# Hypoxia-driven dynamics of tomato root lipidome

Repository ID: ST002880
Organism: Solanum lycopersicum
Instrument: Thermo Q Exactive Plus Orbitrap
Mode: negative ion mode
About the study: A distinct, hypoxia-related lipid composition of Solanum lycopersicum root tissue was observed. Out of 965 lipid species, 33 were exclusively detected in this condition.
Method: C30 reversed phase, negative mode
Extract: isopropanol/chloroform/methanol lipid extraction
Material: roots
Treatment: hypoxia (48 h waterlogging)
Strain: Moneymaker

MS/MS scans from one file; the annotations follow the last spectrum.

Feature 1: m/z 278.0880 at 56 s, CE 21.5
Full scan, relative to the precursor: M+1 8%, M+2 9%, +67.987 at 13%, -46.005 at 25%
1. 61.987 113
2. 85.028 99
3. 98.023 114
4. 99.008 126
5. 112.003 832
6. 121.135 73
7. 124.003 149
8. 128.034 144
9. 129.018 592
10. 149.935 206
11. 152.882 89
12. 172.024 1000 C6H6NO5-
13. 172.060 958 C7H10NO4-
14. 173.008 180 C6H5O6-
15. 197.950 83
16. 232.083 339 C9H14NO6- (CH2O2 lost)
Feature 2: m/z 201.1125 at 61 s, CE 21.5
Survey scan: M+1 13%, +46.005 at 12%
1. 59.012 49
2. 75.007 6
3. 85.064 7
4. 87.007 32
5. 90.062 6
6. 99.044 7
7. 99.925 8
8. 110.849 6
9. 112.053 6
10. 113.059 7
11. 115.039 9 C5H7O3- (C5H10O lost)
12. 115.075 8
13. 127.111 9
14. 129.055 12 C6H9O3- (C4H8O lost)
15. 129.127 7
16. 139.075 10 C8H11O2- (C2H6O2 lost)
17. 139.112 92 C9H15O- (CH2O3 lost)
18. 141.090 9
19. 143.070 12
20. 155.107 11
21. 156.065 10
22. 157.086 33
23. 157.122 83 C9H17O2- (CO2 lost)
24. 165.055 8
25. 168.962 6
26. 171.102 27 C9H15O3- (CH2O lost)
27. 183.066 9
28. 183.102 101 C10H15O3- (H2O lost)
29. 201.113 1000 precursor
Feature 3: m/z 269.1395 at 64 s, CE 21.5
1. 70.896 229
2. 72.992 355
3. 116.927 45
4. 129.018 66
5. 129.054 64
6. 151.039 138
7. 165.091 152
8. 173.009 50
9. 181.159 51 C12H21O- (C2O4 lost)
10. 185.081 94 C9H13O4- (C5H8O lost)
11. 207.137 85
12. 223.134 84 C13H19O3- (CH2O2 lost)
13. 225.149 804 C13H21O3- (CO2 lost)
14. 225.184 66
15. 233.067 76
16. 251.127 44
17. 269.138 1000 precursor

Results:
1 (278.0880): Composition C10H16NO8-; not identified further. Class: Carboxylic acids and derivatives.
2 (201.1125): Composition C10H17O4-; not identified further.
3 (269.1395): Composition C14H21O5-; not identified further.
